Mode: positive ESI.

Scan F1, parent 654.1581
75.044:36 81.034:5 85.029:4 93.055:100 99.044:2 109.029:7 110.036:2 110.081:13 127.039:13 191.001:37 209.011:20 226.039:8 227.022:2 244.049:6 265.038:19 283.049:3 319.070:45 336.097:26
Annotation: Ion C18H40NO20S2+, likely [2M+NH4]+ of C9H18O10S; structure open. Class: Glycerolipids. Another ion of the same compound would help confirm this. Confidence 0.91. It comes off at 51 s.
Peaks:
m/z 75.044 C3H7O2+
m/z 81.034 C5H5O+
m/z 93.055 C3H9O3+
m/z 109.029 C6H5O2+
m/z 127.039 C6H7O3+
m/z 191.001 C6H7O5S+
m/z 209.011 C6H9O6S+
m/z 226.039 C6H12NO6S+
m/z 244.049 C6H14NO7S+
m/z 265.038 C9H13O7S+
m/z 319.070 C9H19O10S+
m/z 336.097 C9H22NO10S+

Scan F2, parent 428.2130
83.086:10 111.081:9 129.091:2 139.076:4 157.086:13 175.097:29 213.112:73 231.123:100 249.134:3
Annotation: Ion C17H34NO11+, likely [M+NH4]+ of C17H30O11; structure open. Class: Saccharolipids. Confidence 0.99. It comes off at 252 s.
Peaks:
m/z 83.086 C6H11+
m/z 111.081 C7H11O+
m/z 157.086 C8H13O3+
m/z 175.097 C8H15O4+
m/z 213.112 C11H17O4+
m/z 231.123 C11H19O5+ (C6H15NO6 lost)

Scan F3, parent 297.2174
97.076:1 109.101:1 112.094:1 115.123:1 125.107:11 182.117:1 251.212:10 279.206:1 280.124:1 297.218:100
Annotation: Ion C16H29N2O3+, likely [M+H]+ of C16H28N2O3; structure open. Confidence 0.72. It comes off at 285 s.
Peaks:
m/z 97.076 C5H9N2+
m/z 109.101 C8H13+ (C8H16N2O3 lost)
m/z 115.123 C6H15N2+ (C10H14O3 lost)
m/z 125.107 C7H13N2+ (C9H16O3 lost)
m/z 251.212 C15H27N2O+ (CH2O2 lost)
m/z 279.206 C16H27N2O2+ (H2O lost)
m/z 297.218 C16H29N2O3+ precursor

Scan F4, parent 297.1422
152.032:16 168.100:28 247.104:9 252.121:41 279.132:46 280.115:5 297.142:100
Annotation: Ion C12H22N2NaO5+, likely [M+Na]+ of C12H22N2O5; structure open. Class: Carboxylic acids and derivatives. Confidence 0.99. It comes off at 242 s.
Peaks:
m/z 152.032 C5H7NNaO3+ (C7H15NO2 lost)
m/z 168.100 C7H15NNaO2+ (C5H7NO3 lost)
m/z 252.121 C11H19NNaO4+ (CH3NO lost)
m/z 279.132 C12H20N2NaO4+ (H2O lost)
m/z 280.115 C12H19NNaO5+ (NH3 lost)
m/z 297.142 C12H22N2NaO5+ precursor
Candidates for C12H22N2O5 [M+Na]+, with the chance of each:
7-[[(4S)-4-amino-4-carboxybutanoyl]amino]heptanoic acid, NC(CCC(=O)NCCCCCCC(=O)O)C(=O)O 0.17
COC(=O)CCCCCNC(=O)CCC(N)C(=O)O (in silico) 0.04
other 0.79

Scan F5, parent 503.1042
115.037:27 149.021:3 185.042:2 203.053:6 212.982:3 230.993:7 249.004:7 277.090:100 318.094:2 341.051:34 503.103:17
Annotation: Ion C15H28NaO15S+, likely [M+Na]+ of C15H28O15S; structure open. Class: Glycerolipids. Confidence 0.96. It comes off at 53 s.
Peaks:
m/z 115.037 C3H8NaO3+
m/z 277.090 C9H18NaO8+
m/z 341.051 C9H18NaO10S+ (C6H10O5 lost)
m/z 503.103 C15H28NaO15S+ precursor

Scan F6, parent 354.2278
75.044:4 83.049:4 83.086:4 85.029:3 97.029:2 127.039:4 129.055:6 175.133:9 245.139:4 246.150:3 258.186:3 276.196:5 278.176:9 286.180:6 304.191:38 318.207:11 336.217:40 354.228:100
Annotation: Ion C19H32NO5+, likely [M+H]+ of C19H31NO5; structure open. Confidence 0.95. It comes off at 308 s.
Peaks:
m/z 75.044 C3H7O2+
m/z 83.049 C5H7O+
m/z 83.086 C6H11+
m/z 85.029 C4H5O2+
m/z 97.029 C5H5O2+
m/z 127.039 C6H7O3+
m/z 129.055 C6H9O3+
m/z 175.133 C9H19O3+ (C10H13NO2 lost)
m/z 245.139 C12H21O5+ (C7H11N lost)
m/z 258.186 C17H24NO+ (C2H8O4 lost)
m/z 276.196 C17H26NO2+ (C2H6O3 lost)
m/z 278.176 C16H24NO3+ (C3H8O2 lost)
m/z 286.180 C18H24NO2+ (CH8O3 lost)
m/z 304.191 C18H26NO3+ (CH6O2 lost)
m/z 318.207 C19H28NO3+ (2 H2O lost)
m/z 336.217 C19H30NO4+ (H2O lost)
m/z 354.228 C19H32NO5+ precursor

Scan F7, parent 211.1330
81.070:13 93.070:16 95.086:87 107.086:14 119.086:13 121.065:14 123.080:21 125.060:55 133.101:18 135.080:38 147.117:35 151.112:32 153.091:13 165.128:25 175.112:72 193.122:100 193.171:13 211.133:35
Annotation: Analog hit: 2-(6-hydroxy-6-methyloctyl)-2H-furan-5-one | CCC(C)(O)CCCCCC1C=CC(=O)O1 | [M+H-H2O]+ | delta +1.9793 | +O -CH2. 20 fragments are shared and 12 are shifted. Ion formula C12H19O3+. The formula is firmer than the structure. It comes off at 301 s.
Peaks:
m/z 81.070 C6H9+ (C6H10O3 lost)
m/z 93.070 C7H9+ (C5H10O3 lost)
m/z 95.086 C7H11+ (C5H8O3 lost)
m/z 107.086 C8H11+ (C4H8O3 lost)
m/z 119.086 C9H11+ (C3H8O3 lost)
m/z 121.065 C8H9O+ (C4H10O2 lost)
m/z 123.080 C8H11O+ (C4H8O2 lost)
m/z 125.060 C7H9O2+ (C5H10O lost)
m/z 133.101 C10H13+ (C2H6O3 lost)
m/z 135.080 C9H11O+ (C3H8O2 lost)
m/z 147.117 C11H15+ (CH2O2 + H2O lost)
m/z 151.112 C10H15O+ (C2H4O2 lost)
m/z 153.091 C9H13O2+ (C3H6O lost)
m/z 165.128 C11H17O+ (CH2O2 lost)
m/z 175.112 C12H15O+ (2 H2O lost)
m/z 193.122 C12H17O2+ (H2O lost)
m/z 211.133 C12H19O3+ precursor

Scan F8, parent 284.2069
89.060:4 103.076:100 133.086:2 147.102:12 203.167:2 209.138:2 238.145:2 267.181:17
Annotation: Ion C12H30NO6+, likely [M+NH4]+ of C12H26O6; structure open. Class: Organooxygen compounds. Confidence 0.99. It comes off at 254 s.
Peaks:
m/z 89.060 C4H9O2+ (C8H21NO4 lost)
m/z 103.076 C5H11O2+ (C7H19NO4 lost)
m/z 147.102 C7H15O3+ (C5H15NO3 lost)
m/z 267.181 C12H27O6+ (NH3 lost)
Candidates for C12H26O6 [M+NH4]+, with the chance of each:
2,5,8,11,14,17-Hexaoxaoctadecane, COCCOCCOCCOCCOCCOC 0.30
COCCOCCOCCOCCOCCCO 0.13
COCCOCCOCCOCCOCC(C)O 0.04
other 0.53

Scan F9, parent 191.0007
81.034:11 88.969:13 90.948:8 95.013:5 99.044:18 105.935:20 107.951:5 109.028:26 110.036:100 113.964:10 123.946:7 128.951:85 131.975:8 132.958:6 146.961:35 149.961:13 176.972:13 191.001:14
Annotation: Ion C6H7O5S+, likely [M+H]+ of C6H6O5S; structure open. Confidence 0.97. It comes off at 55 s.
Peaks:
m/z 81.034 C5H5O+ (CH2O4S lost)
m/z 88.969 C2HO2S+ (C4H6O3 lost)
m/z 95.013 C5H3O2+ (CH4O3S lost)
m/z 99.044 C5H7O2+ (CO3S lost)
m/z 109.028 C6H5O2+ (H2O3S lost)
m/z 110.036 C6H6O2+•
m/z 132.958 C3HO4S+ (C3H6O lost)
m/z 191.001 C6H7O5S+ precursor
Candidates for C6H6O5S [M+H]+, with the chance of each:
Dobesilic acid, O=S(=O)(O)c1cc(O)ccc1O 0.36
3,4-dihydroxybenzenesulfonic acid, O=S(=O)(O)c1ccc(O)c(O)c1 0.11
3,5-dihydroxybenzenesulfonic acid, O=S(=O)(O)c1cc(O)cc(O)c1 0.04
other 0.49

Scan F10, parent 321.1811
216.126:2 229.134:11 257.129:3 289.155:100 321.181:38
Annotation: Ion formula probably C17H25N2O4+. Confidence 0.74. It comes off at 273 s.
Peaks:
m/z 229.134 C14H17N2O+ (C3H8O3 lost)
m/z 289.155 C16H21N2O3+ (CH4O lost)
m/z 321.181 C17H25N2O4+ precursor

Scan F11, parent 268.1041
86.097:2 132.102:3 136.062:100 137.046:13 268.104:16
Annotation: Ion C10H14N5O4+, likely [M+H]+ of C10H13N5O4; structure open. Confidence 0.98. It comes off at 60 s.
Peaks:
m/z 136.062 C5H6N5+ (C5H8O4 lost)
m/z 137.046 C5H5N4O+ (C5H9NO3 lost)
m/z 268.104 C10H14N5O4+ precursor
Candidates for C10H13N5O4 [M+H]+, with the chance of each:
Adenosine, Nc1ncnc2c1ncn2C1OC(CO)C(O)C1O 0.28
other 0.72

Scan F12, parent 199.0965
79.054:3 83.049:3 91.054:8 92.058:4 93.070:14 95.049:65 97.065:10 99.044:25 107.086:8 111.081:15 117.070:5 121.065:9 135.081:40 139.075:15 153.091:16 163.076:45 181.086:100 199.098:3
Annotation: Level 3: related to the [M+H]+ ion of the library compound, CC=CC(CC(=O)O)CC(=O)O, with +C2H2 (+26.0157 Da). 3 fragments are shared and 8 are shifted. Likely C10H14O4, observed as [M+H]+. Treat the relationship as a lead only. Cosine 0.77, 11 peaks. It comes off at 253 s.
Peaks:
m/z 79.054 C6H7+ (C4H8O4 lost)
m/z 91.054 C7H7+ (C3H8O4 lost)
m/z 95.049 C6H7O+ (C4H8O3 lost)
m/z 107.086 C8H11+ (C2H4O4 lost)
m/z 111.081 C7H11O+ (C3H4O3 lost)
m/z 117.070 C9H9+ (CH6O4 lost)
m/z 121.065 C8H9O+ (C2H6O3 lost)
m/z 135.081 C9H11O+ (CH2O2 + H2O lost)
m/z 139.075 C8H11O2+ (C2H4O2 lost)
m/z 153.091 C9H13O2+ (CH2O2 lost)
m/z 163.076 C10H11O2+ (2 H2O lost)
m/z 181.086 C10H13O3+ (H2O lost)
m/z 199.098 C10H15O4+ precursor

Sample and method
Source given for the study: environmental samples
Method: laboratory 1
Extract: PPL solid-phase extraction
Material: algae extract
Study: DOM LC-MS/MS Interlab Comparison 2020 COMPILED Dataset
